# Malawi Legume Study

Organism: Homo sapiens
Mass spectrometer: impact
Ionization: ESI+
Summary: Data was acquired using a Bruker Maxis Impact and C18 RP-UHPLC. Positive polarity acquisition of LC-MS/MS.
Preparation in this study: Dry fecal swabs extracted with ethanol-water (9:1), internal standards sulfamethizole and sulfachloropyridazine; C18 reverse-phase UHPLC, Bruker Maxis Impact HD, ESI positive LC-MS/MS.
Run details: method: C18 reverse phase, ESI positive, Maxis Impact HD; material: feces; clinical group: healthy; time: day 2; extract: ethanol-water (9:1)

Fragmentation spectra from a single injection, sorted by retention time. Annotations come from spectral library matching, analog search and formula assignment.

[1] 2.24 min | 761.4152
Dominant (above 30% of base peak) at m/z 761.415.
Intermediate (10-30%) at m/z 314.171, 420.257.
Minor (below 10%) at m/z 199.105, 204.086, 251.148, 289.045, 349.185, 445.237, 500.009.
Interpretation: Unassigned.

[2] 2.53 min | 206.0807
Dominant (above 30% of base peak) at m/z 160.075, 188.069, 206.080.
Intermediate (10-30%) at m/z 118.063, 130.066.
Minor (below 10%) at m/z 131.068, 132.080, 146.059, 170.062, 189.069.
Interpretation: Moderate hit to Indolelactic acid, O=C(O)C(O)Cc1c[nH]c2ccccc12; C11H11NO3 as [M+H]+. The formula is firmer than the structure.
Peak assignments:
  206.080 C11H12NO3+ (precursor)
  188.069 C11H10NO2+ (loss of H2O)
  160.075 C10H10NO+ (loss of CH2O2)
  146.059 C9H8NO+ (loss of C2H4O2)
  132.080 C9H10N+ (loss of C2H2O3)
  130.066 C9H8N+ (loss of C2H4O3)
  118.063 C8H8N+ (loss of C3H4O3)

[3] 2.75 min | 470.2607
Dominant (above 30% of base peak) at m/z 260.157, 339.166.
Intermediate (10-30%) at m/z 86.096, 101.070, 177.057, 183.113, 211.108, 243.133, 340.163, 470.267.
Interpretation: Likely formula C21H35N5O7 ([M+H]+, ion C21H36N5O7+). Likely class: Polypeptides. Confidence 0.92.
Peak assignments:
  243.133 C11H19N2O4+
  211.108 C10H15N2O3+
  183.113 C9H15N2O2+
  101.070 C4H9N2O+
  86.096 C5H12N+
Possible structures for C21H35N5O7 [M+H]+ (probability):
  CC(C)CC(NC(=O)C(CCC(N)=O)NC(=O)C(NC(=O)C1CCC(=O)N1)C(C)C)C(=O)O (in silico) 0.12
  CCC(C)C(NC(=O)C(CCC(N)=O)NC(=O)C(NC(=O)C1CCC(=O)N1)C(C)C)C(=O)O (in silico) 0.07
  other 0.81

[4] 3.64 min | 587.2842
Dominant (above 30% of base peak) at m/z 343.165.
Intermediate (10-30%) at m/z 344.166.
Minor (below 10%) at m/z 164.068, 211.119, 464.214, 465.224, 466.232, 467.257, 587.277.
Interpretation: Likely formula C33H38N4O6 ([M+H]+, ion C33H39N4O6+). Likely class: Tetrapyrroles and derivatives. Confidence 0.94.
Peak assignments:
  464.214 C26H30N3O5+ (loss of C7H9NO)
Possible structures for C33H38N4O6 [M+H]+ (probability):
  C=CC1=C(C)C(Cc2[nH]c(C=C3N=C(CC4NC(=O)C(C)=C4C=C)C(C)=C3CCC(=O)O)c(CCC(=O)O)c2C)NC1=O (in silico) 0.13
  other 0.87

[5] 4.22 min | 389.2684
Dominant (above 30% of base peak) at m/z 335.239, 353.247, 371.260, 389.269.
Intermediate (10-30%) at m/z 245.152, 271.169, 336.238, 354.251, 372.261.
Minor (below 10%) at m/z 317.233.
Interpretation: Ion formula C24H37O4+; adduct and structure open. Likely class: Steroids and steroid derivatives. Confidence 1.00.
Peak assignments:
  389.269 C24H37O4+ (precursor)
  371.260 C24H35O3+ (loss of H2O)
  353.247 C24H33O2+ (loss of 2 H2O)
  335.239 C24H31O+ (loss of 3 H2O)
  271.169 C18H23O2+ (loss of C6H14O2)
  245.152 C16H21O2+ (loss of C8H16O2)

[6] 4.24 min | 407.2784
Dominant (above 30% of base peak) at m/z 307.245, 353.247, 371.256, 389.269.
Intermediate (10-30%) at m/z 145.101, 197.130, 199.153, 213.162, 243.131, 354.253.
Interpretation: Ion formula C24H39O5+; adduct and structure open. Confidence 0.98.
Peak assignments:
  389.269 C24H37O4+ (loss of H2O)
  371.256 C24H35O3+ (loss of 2 H2O)
  353.247 C24H33O2+ (loss of 3 H2O)
  307.245 C16H35O5+ (loss of C8H4)
  213.162 C16H21+ (loss of C8H18O5)
  197.130 C15H17+
  145.101 C11H13+

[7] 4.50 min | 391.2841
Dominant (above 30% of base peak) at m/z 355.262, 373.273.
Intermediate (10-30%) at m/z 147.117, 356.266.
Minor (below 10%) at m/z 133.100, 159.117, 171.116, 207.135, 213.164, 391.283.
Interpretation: Ion formula C24H39O4+; adduct and structure open. Likely class: Steroids and steroid derivatives. Confidence 1.00.
Peak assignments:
  391.283 C24H39O4+ (precursor)
  373.273 C24H37O3+ (loss of H2O)
  355.262 C24H35O2+ (loss of 2 H2O)
  213.164 C16H21+ (loss of C8H18O4)
  171.116 C13H15+
  159.117 C12H15+
  147.117 C11H15+
  133.100 C10H13+

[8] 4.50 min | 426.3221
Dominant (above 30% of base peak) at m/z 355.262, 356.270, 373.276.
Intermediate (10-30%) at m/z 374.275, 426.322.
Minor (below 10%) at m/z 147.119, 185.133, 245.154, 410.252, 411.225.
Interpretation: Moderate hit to cholic acid, CC(CCC(=O)O)C1CCC2C3C(O)CC4CC(O)CCC4(C)C3CC(O)C12C; C24H40O5 as [M+NH4]+. The formula is firmer than the structure. Compound class: Lipids and lipid-like molecules > Steroids and steroid derivatives.
Peak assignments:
  426.322 C24H44NO5+ (precursor)
  373.276 C24H37O3+ (loss of 2 H2O + NH3)
  355.262 C24H35O2+ (loss of H9NO3)
  185.133 C14H17+

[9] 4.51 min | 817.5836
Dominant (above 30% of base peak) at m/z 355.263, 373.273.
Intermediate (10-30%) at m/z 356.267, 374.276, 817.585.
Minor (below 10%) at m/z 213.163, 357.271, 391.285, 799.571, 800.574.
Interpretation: Ion formula C48H81O10+; adduct and structure open. Likely class: Steroids and steroid derivatives. Confidence 1.00.
Peak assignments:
  817.585 C48H81O10+ (precursor)
  799.571 C48H79O9+ (loss of H2O)
  391.285 C24H39O4+
  373.273 C24H37O3+
  355.263 C24H35O2+
  213.163 C16H21+
Possible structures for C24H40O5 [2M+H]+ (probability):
  cholic acid, CC(CCC(=O)O)C1CCC2C3C(O)CC4CC(O)CCC4(C)C3CC(O)C12C 0.30
  other 0.70

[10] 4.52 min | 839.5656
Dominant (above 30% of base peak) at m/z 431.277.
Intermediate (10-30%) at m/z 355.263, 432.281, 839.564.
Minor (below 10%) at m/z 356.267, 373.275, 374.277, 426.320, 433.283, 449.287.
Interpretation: Ion formula C48H80NaO10+; adduct and structure open. Confidence 1.00.
Peak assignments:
  839.564 C48H80NaO10+ (precursor)
  373.275 C24H37O3+

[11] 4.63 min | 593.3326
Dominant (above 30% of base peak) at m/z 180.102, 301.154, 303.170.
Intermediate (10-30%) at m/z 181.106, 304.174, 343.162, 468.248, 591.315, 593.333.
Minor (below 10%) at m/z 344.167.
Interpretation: Likely formula C33H44N4O6 ([M+H]+, ion C33H45N4O6+). Likely class: Tetrapyrroles and derivatives. Confidence 0.98.
Peak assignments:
  593.333 C33H45N4O6+ (precursor)
  303.170 C17H23N2O3+
  301.154 C17H21N2O3+
  180.102 C10H14NO2+
Possible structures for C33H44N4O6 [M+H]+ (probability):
  Urobilinogen, CCC1=C(C)C(Cc2[nH]c(Cc3[nH]c(CC4NC(=O)C(C)=C4CC)c(C)c3CCC(=O)O)c(CCC(=O)O)c2C)NC1=O 0.47
  CCC1=C(C)C(Cc2[nH]c(Cc3[nH]c(CC4NC(=O)C(CC)=C4C)c(C)c3CCC(=O)O)c(CCC(=O)O)c2C)NC1=O 0.14
  other 0.39

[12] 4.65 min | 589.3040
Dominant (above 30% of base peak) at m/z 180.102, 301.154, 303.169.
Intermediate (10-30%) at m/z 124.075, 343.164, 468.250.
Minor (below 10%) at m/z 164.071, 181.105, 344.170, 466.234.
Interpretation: Likely formula C33H40N4O6 ([M+H]+, ion C33H41N4O6+). Confidence 0.99.
Peak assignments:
  303.169 C17H23N2O3+
  301.154 C17H21N2O3+
  180.102 C10H14NO2+
  164.071 C9H10NO2+
  124.075 C7H10NO+
Possible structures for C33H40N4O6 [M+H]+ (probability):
  C=CC1=C(C)C(Cc2[nH]c(Cc3[nH]c(CC4NC(=O)C(C)=C4C=C)c(C)c3CCC(=O)O)c(CCC(=O)O)c2C)NC1=O 0.40
  C=CC1=C(C)C(Cc2[nH]c(Cc3[nH]c(CC4NC(=O)C(C=C)=C4C)c(C)c3CCC(=O)O)c(CCC(=O)O)c2C)NC1=O (in silico) 0.03
  other 0.57

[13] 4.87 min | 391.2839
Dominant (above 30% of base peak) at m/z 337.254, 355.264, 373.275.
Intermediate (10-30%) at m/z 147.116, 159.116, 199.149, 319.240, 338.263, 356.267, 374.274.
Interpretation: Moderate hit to 3a,7k-chenodeoxy-cholic-acid, CC(CCC(=O)O)C1CCC2C3C(=O)CC4CC(O)CCC4(C)C3CCC12C; C24H38O4 as [M+H]+. The formula is firmer than the structure. (Lipids and lipid-like molecules > Steroids and steroid derivatives).
Peak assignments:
  373.275 C24H37O3+ (loss of H2O)
  355.264 C24H35O2+ (loss of 2 H2O)
  337.254 C24H33O+ (loss of 3 H2O)
  319.240 C24H31+ (loss of H8O4)
  199.149 C15H19+ (loss of C9H20O4)
  159.116 C12H15+

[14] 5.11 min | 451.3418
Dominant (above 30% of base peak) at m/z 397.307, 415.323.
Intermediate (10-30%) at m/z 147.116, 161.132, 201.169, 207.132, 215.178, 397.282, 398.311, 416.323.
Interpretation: Ion formula C27H47O5+; adduct and structure open. Likely class: Steroids and steroid derivatives. Confidence 0.98.
Peak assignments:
  415.323 C27H43O3+ (loss of 2 H2O)
  397.307 C27H41O2+ (loss of 3 H2O)
  215.178 C16H23+
  161.132 C12H17+
  147.116 C11H15+

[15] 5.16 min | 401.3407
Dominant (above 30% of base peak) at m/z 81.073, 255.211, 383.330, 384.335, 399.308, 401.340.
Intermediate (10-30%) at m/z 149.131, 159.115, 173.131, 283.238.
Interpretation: Ion formula C27H45O2+; adduct and structure open. Confidence 0.93.
Peak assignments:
  401.340 C27H45O2+ (precursor)
  383.330 C27H43O+ (loss of H2O)
  283.238 C21H31+ (loss of C6H14O2)
  255.211 C19H27+ (loss of C8H18O2)
  173.131 C13H17+
  159.115 C12H15+
  149.131 C11H17+
Possible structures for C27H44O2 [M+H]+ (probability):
  alfacalcidol, C=C1C(=CC=C2CCCC3(C)C2CCC3C(C)CCCC(C)C)CC(O)CC1O 0.30
  CC(C)=CCC(O)C(C)C1CCC2C3CC=C4CC(O)CCC4(C)C3CCC12C 0.10
  Calcidiol, C=C1CCC(O)CC1=CC=C1CCCC2(C)C1CCC2C(C)CCCC(C)(C)O 0.04
  3beta-hydroxy-5-cholesten-26-al, CC(C=O)CCCC(C)C1CCC2C3CC=C4CC(O)CCC4(C)C3CCC12C 0.04
  other 0.52

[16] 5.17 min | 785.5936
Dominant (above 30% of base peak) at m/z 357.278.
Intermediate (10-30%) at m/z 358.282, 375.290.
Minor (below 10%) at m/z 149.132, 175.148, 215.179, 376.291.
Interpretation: Ion formula C48H81O8+; adduct and structure open. Confidence 1.00.
Peak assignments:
  375.290 C24H39O3+
  357.278 C24H37O2+

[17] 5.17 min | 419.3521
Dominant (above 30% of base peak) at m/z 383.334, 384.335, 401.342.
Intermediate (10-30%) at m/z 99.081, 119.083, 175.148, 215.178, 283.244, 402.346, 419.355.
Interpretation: Ion formula C27H47O3+; adduct and structure open. Confidence 0.97.
Peak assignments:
  419.355 C27H47O3+ (precursor)
  401.342 C27H45O2+ (loss of H2O)
  383.334 C27H43O+ (loss of 2 H2O)
  215.178 C16H23+
  175.148 C13H19+
  99.081 C6H11O+

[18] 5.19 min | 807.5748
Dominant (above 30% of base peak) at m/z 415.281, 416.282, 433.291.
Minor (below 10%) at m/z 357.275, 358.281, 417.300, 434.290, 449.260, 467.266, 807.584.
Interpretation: Ion formula C48H80NaO8+; adduct and structure open. Confidence 0.97.
Peak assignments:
  467.266 C25H39O8+
  449.260 C27H38NaO4+

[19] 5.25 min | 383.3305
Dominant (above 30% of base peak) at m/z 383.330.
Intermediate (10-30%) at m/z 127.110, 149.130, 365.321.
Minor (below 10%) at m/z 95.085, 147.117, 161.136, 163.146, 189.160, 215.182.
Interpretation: Ion formula C27H43O+; adduct and structure open. Likely class: Steroids and steroid derivatives. Confidence 0.99.
Peak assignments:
  383.330 C27H43O+ (precursor)
  365.321 C27H41+ (loss of H2O)
  147.117 C11H15+
  127.110 C8H15O+
  95.085 C7H11+

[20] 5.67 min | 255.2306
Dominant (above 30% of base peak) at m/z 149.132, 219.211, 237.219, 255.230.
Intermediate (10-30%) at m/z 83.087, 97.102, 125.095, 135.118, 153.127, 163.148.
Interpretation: Ion formula C16H31O2+; adduct and structure open. Confidence 1.00.
Peak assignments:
  255.230 C16H31O2+ (precursor)
  237.219 C16H29O+ (loss of H2O)
  219.211 C16H27+ (loss of 2 H2O)
  153.127 C10H17O+ (loss of C6H14O)
  125.095 C8H13O+ (loss of C8H18O)
  97.102 C7H13+ (loss of C9H18O2)
  83.087 C6H11+ (loss of C10H20O2)

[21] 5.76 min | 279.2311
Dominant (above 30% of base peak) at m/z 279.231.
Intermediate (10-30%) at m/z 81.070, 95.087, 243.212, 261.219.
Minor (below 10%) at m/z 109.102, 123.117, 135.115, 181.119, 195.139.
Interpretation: Ion formula C18H31O2+; adduct and structure open. Confidence 1.00.
Peak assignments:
  279.231 C18H31O2+ (precursor)
  261.219 C18H29O+ (loss of H2O)
  243.212 C18H27+ (loss of 2 H2O)
  195.139 C12H19O2+ (loss of C6H12)
  135.115 C10H15+ (loss of C8H16O2)
  123.117 C9H15+ (loss of C9H16O2)
  109.102 C8H13+ (loss of C10H18O2)
  95.087 C7H11+ (loss of C11H20O2)
  81.070 C6H9+ (loss of C12H22O2)

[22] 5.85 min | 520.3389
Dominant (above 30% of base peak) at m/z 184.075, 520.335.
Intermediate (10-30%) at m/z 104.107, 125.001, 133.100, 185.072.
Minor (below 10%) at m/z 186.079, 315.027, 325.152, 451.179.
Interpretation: [M+H]+ of LPC 18:2, C26H50NO7P (rule-based lipid annotation).
Peak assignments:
  520.335 C26H51NO7P+ (precursor)
  133.100 C10H13+
  125.001 C2H6O4P+
  104.107 C5H14NO+

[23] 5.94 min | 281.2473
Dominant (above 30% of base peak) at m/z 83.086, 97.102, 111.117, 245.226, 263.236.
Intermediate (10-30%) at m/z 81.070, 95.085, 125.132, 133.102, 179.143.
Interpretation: Ion formula C18H33O2+; adduct and structure open. Confidence 1.00.
Peak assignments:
  263.236 C18H31O+ (loss of H2O)
  245.226 C18H29+ (loss of 2 H2O)
  179.143 C12H19O+ (loss of C6H14O)
  133.102 C10H13+ (loss of C8H20O2)
  125.132 C9H17+ (loss of C9H16O2)
  111.117 C8H15+ (loss of C10H18O2)
  97.102 C7H13+ (loss of C11H20O2)
  95.085 C7H11+ (loss of C11H22O2)
  83.086 C6H11+ (loss of C12H22O2)
  81.070 C6H9+

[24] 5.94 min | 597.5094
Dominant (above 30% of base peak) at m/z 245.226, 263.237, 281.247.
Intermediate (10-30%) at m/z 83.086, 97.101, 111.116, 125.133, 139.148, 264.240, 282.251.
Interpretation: Ion formula C36H69O6+; adduct and structure open. Likely class: Fatty Acyls. Confidence 0.99.
Peak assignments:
  281.247 C18H33O2+
  263.237 C18H31O+
  245.226 C18H29+
  139.148 C10H19+
  125.133 C9H17+
  111.116 C8H15+
  97.101 C7H13+
  83.086 C6H11+

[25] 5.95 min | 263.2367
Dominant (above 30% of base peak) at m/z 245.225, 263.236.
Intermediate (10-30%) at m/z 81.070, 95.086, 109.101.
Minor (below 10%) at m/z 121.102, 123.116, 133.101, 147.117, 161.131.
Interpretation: Ion formula C18H31O+; adduct and structure open. Likely class: Fatty Acyls. Confidence 1.00.
Peak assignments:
  263.236 C18H31O+ (precursor)
  245.225 C18H29+ (loss of H2O)
  161.131 C12H17+ (loss of C6H14O)
  147.117 C11H15+ (loss of C7H16O)
  133.101 C10H13+ (loss of C8H18O)
  123.116 C9H15+ (loss of C9H16O)
  121.102 C9H13+ (loss of C9H18O)
  109.101 C8H13+ (loss of C10H18O)
  95.086 C7H11+ (loss of C11H20O)
  81.070 C6H9+ (loss of C12H22O)

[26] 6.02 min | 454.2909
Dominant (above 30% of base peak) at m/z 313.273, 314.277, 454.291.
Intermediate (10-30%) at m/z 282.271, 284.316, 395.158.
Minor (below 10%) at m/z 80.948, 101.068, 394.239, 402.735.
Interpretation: Fragments are those of a lysophosphatidylethanolamine. Mass fits LPE 16:0, C21H44NO7P, as [M+H]+. Branching and the place of the chain on the backbone are not determined.
Peak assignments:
  454.291 C21H45NO7P+ (precursor)
  313.273 C19H37O3+ (loss of C2H8NO4P)

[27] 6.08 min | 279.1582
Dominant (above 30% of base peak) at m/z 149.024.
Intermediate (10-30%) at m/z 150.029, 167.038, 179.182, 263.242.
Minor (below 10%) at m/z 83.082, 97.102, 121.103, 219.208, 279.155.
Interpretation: Likely formula C16H22O4 ([M+H]+, ion C16H23O4+). Likely class: Benzene and substituted derivatives. Confidence 0.96.
Peak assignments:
  149.024 C8H5O3+ (loss of C8H18O)
  97.102 C7H13+ (loss of C9H10O4)
Possible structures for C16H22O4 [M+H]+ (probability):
  Dibutyl phthalate, CCCCOC(=O)c1ccccc1C(=O)OCCCC 0.11
  Diisobutyl phthalate, CC(C)COC(=O)c1ccccc1C(=O)OCC(C)C 0.06
  Dibutyl terephthalate, CCCCOC(=O)c1ccc(C(=O)OCCCC)cc1 0.03
  other 0.80

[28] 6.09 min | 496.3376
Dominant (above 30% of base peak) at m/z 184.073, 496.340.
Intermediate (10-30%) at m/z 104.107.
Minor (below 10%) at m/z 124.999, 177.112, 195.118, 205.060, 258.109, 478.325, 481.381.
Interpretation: Fragments are those of a lysophosphatidylcholine. Mass fits LPC 16:0, C24H50NO7P, as [M+H]+.
Peak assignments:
  496.340 C24H51NO7P+ (precursor)
  478.325 C24H49NO6P+ (loss of H2O)
  258.109 C8H21NO6P+
  205.060 C8H14O4P+
  195.118 C15H15+
  184.073 C5H15NO4P+
  124.999 C2H6O4P+
  104.107 C5H14NO+

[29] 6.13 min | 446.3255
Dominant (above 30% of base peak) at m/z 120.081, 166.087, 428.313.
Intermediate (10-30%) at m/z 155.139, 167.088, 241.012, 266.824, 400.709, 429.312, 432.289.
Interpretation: Ion formula C27H44NO4+; adduct and structure open. Likely class: Carboxylic acids and derivatives. Confidence 0.99.
Peak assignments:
  428.313 C27H42NO3+ (loss of H2O)
  166.087 C9H12NO2+
  120.081 C8H10N+

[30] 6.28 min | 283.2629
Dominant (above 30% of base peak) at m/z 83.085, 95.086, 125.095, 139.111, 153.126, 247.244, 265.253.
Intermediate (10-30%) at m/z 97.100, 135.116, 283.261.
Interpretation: Ion formula C18H35O2+; adduct and structure open. Confidence 1.00.
Peak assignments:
  283.261 C18H35O2+ (precursor)
  265.253 C18H33O+ (loss of H2O)
  247.244 C18H31+ (loss of 2 H2O)
  153.126 C10H17O+ (loss of C8H18O)
  139.111 C9H15O+ (loss of C9H20O)
  135.116 C10H15+ (loss of C8H20O2)
  125.095 C8H13O+ (loss of C10H22O)
  97.100 C7H13+ (loss of C11H22O2)
  95.086 C7H11+ (loss of C11H24O2)
  83.085 C6H11+
